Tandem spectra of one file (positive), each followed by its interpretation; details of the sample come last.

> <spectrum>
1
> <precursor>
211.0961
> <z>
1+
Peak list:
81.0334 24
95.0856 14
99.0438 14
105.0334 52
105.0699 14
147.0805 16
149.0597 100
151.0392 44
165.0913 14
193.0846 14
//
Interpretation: Likely formula C11H14O4 ([M+H]+, ion C11H15O4+). Confidence 0.92. Eluted at 7.1 min.

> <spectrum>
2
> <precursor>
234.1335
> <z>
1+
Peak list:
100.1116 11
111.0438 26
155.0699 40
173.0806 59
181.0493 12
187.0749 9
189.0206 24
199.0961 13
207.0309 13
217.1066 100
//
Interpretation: Main product ions: 217.1066 C10H17O5+, 199.0961 C10H15O4+, 173.0806 C8H13O4+, 155.0699 C8H11O3+, 111.0438 C6H7O2+. The ion is C10H20NO5+. Confidence 1.00. Eluted at 7.1 min.

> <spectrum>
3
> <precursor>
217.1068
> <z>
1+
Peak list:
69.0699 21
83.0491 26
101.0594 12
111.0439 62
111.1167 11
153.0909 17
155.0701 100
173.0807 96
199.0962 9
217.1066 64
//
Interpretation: Assigned ions: 173.0807 C8H13O4+, 155.0701 C8H11O3+, 153.0909 C9H13O2+, 111.0439 C6H7O2+, 83.0491 C5H7O+, 69.0699 C5H9+. The ion is C10H17O5+. Confidence 0.93. Eluted at 7.2 min.

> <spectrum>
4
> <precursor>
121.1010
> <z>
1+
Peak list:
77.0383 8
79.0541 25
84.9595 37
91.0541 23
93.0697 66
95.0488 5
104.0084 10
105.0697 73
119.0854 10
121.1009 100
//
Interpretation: The ion is C9H13+. Likely class: Benzene and substituted derivatives. Confidence 1.00. Eluted at 7.2 min.

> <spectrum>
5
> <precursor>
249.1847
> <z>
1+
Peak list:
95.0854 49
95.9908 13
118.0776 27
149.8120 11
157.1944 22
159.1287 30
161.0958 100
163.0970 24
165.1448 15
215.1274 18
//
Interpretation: The ion is C16H25O2+. Possibly formed in the source. Confidence 0.95. Eluted at 7.2 min.

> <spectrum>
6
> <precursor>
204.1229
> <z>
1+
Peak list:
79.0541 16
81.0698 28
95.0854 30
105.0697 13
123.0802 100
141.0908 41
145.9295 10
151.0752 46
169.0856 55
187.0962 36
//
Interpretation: The ion is C9H18NO4+. Confidence 1.00. Eluted at 7.2 min.

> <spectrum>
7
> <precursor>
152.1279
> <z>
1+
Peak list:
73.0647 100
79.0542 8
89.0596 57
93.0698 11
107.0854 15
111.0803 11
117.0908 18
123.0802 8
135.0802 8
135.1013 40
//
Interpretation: Fragments: 89.0596 C4H9O2+, 73.0647 C4H9O+. Likely formula C6H14O3 ([M+NH4]+, ion C6H18NO3+). Likely class: Organooxygen compounds. Confidence 0.99. Eluted at 7.3 min.
Ranked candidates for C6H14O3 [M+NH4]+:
  2-(2-Ethoxyethoxy)ethanol, CCOCCOCCO (0.63)
  none of these (0.37)

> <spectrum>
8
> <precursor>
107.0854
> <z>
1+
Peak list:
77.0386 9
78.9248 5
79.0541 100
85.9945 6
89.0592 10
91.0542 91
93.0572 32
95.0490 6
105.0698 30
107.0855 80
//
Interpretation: The ion is C8H11+. Confidence 1.00. Eluted at 7.3 min.
Ranked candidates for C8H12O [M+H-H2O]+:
  2,5-dimethylcyclohexa-2,4-dien-1-ol, CC1=CC=C(C)C(O)C1 (0.07)
  1,5-dimethylcyclohexa-2,4-dien-1-ol, CC1=CC=CC(C)(O)C1 (0.06)
  1,4-dimethylcyclohexa-2,4-dien-1-ol, CC1=CCC(C)(O)C=C1 (0.05)
  none of these (0.82)

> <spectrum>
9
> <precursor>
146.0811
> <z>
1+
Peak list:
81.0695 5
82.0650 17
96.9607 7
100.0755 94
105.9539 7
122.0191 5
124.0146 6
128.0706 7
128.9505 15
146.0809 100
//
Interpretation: Likely formula C6H11NO3 ([M+H]+, ion C6H12NO3+). Likely class: Carboxylic acids and derivatives. Confidence 0.96. Eluted at 7.3 min.

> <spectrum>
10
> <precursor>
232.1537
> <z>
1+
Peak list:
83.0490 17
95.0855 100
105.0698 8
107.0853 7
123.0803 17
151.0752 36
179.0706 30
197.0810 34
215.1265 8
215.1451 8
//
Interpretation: Likely formula C11H18O4 ([M+NH4]+, ion C11H22NO4+). Confidence 0.95. Eluted at 7.3 min.

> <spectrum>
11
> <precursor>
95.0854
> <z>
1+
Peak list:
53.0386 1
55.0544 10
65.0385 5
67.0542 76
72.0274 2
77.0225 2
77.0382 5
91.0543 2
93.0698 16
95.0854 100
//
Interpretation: The ion is C7H11+. Confidence 1.00. Eluted at 7.3 min.

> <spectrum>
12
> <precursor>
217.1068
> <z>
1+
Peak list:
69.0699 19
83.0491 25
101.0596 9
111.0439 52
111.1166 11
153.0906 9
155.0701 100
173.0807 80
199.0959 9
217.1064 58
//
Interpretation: Assigned ions: 173.0807 C8H13O4+, 155.0701 C8H11O3+, 111.0439 C6H7O2+, 83.0491 C5H7O+. The ion is C10H17O5+. Confidence 0.93. Eluted at 7.3 min.

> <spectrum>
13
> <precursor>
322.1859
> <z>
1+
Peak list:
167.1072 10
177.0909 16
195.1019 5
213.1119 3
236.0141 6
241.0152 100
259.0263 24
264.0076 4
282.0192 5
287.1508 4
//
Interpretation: Not annotated. Eluted at 7.3 min.

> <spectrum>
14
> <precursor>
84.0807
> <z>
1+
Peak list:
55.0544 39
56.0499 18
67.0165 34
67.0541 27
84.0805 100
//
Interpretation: Fragment formulas: 67.0541 C5H7+, 56.0499 C3H6N+, 55.0544 C4H7+. The ion is C5H10N+. Confidence 1.00. Eluted at 7.4 min.

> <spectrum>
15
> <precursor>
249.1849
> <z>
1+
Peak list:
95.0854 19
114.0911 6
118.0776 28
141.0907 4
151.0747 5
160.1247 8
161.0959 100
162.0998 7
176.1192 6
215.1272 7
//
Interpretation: The ion is C16H25O2+. Possibly formed in the source. Confidence 0.98. Eluted at 7.4 min.

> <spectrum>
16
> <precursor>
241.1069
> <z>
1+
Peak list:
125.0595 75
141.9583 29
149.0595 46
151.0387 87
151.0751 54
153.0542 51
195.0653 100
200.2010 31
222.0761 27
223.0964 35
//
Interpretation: Peaks explained: 195.0653 C10H11O4+, 151.0387 C8H7O3+, 125.0595 C7H9O2+. Likely formula C12H16O5 ([M+H]+, ion C12H17O5+). Confidence 0.92. Eluted at 7.4 min.

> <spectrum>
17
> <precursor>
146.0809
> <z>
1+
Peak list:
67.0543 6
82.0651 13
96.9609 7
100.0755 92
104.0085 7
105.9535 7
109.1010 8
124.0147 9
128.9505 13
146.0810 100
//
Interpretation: Likely formula C6H11NO3 ([M+H]+, ion C6H12NO3+). Likely class: Carboxylic acids and derivatives. Confidence 0.96. Eluted at 7.5 min.

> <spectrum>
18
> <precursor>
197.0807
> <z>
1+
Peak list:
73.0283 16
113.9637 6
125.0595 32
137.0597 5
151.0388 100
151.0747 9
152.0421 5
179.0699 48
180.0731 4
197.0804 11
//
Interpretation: The ion is C10H13O4+. Confidence 1.00. Eluted at 7.5 min.

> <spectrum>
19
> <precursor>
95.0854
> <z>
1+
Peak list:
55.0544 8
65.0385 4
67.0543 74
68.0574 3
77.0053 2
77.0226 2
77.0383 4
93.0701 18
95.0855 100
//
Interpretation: The ion is C7H11+. Confidence 1.00. Eluted at 7.5 min.

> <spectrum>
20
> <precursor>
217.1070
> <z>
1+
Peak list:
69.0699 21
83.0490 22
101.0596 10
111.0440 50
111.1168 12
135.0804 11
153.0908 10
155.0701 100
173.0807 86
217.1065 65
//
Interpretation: The ion is C10H17O5+. Confidence 0.99. Eluted at 7.5 min.

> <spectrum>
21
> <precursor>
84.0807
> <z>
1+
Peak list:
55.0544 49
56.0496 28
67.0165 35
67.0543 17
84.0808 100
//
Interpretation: Assigned ions: 67.0543 C5H7+, 56.0496 C3H6N+, 55.0544 C4H7+. The ion is C5H10N+. Confidence 1.00. Eluted at 7.5 min.

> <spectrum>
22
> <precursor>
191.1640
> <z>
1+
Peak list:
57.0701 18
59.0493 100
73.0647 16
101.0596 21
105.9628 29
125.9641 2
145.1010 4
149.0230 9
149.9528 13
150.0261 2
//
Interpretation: Likely formula C10H22O3 ([M+H]+, ion C10H23O3+). Likely class: Organooxygen compounds. Confidence 0.91. Eluted at 7.6 min.
Ranked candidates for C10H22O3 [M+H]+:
  1-(1-butoxypropan-2-yloxy)propan-2-ol, CCCCOCC(C)OCC(C)O (0.20)
  2-(2-butoxypropoxy)propan-1-ol, CCCCOC(C)COC(C)CO (0.04)
  none of these (0.76)

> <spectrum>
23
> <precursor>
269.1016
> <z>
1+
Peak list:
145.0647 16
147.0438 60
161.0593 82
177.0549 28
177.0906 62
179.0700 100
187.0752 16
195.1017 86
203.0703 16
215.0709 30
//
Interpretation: Likely formula C13H16O6 ([M+H]+, ion C13H17O6+). Confidence 0.95. Eluted at 7.6 min.

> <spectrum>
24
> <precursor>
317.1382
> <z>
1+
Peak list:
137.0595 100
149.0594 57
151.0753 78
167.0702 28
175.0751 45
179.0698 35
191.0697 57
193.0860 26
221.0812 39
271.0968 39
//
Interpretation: The ion is C18H21O5+. Confidence 0.95. Eluted at 7.6 min.

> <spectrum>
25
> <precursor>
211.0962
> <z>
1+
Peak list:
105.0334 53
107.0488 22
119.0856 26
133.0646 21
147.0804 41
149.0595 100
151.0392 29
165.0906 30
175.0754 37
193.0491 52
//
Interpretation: Likely formula C11H14O4 ([M+H]+, ion C11H15O4+). Confidence 0.92. Eluted at 7.6 min.

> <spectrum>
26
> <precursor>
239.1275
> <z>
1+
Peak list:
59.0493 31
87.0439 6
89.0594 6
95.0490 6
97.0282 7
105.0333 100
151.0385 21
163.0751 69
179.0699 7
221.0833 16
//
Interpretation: Peaks explained: 163.0751 C10H11O2+, 151.0385 C8H7O3+, 105.0333 C7H5O+, 59.0493 C3H7O+. Likely formula C13H18O4 ([M+H]+, ion C13H19O4+). Confidence 0.95. Eluted at 7.6 min.
Ranked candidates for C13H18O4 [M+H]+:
  2-[2-(2-methoxyethoxy)ethoxy]-1-phenylethanone, COCCOCCOCC(=O)c1ccccc1 (0.14)
  1-(2-hydroxypropoxy)propan-2-yl benzoate, CC(O)COCC(C)OC(=O)c1ccccc1 (0.09)
  none of these (0.77)

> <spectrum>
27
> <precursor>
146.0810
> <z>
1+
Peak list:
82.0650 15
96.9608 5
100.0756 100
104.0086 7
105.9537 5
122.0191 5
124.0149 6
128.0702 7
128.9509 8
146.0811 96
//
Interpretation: Likely formula C6H11NO3 ([M+H]+, ion C6H12NO3+). Likely class: Carboxylic acids and derivatives. Confidence 0.98. Eluted at 7.6 min.

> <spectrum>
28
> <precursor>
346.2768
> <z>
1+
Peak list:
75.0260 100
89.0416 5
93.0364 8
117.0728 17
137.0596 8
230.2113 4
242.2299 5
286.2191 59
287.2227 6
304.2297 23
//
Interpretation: Best formula C19H39NO2S as [M+H]+; not identified further. Eluted at 7.6 min.

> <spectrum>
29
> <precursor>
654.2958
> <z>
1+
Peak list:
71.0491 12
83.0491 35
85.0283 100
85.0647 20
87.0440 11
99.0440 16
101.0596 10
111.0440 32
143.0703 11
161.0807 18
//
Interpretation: Likely formula C28H44O16 ([M+NH4]+, ion C28H48NO16+). Likely class: Organooxygen compounds. Confidence 0.98. Eluted at 7.7 min.

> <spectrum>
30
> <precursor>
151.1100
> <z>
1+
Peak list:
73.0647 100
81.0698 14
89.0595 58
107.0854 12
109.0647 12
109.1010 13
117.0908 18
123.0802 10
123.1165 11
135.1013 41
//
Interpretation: The ion is C10H15O+. Confidence 0.92. Eluted at 7.7 min.

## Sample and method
Organisms in the study include: Bacteria, Fungi
Instrument: Q Exactive Plus
Material: wood shavings extract
Method: reverse phase LC-MS/MS, Q Exactive Plus
Extract: 50% methanol soak
Project: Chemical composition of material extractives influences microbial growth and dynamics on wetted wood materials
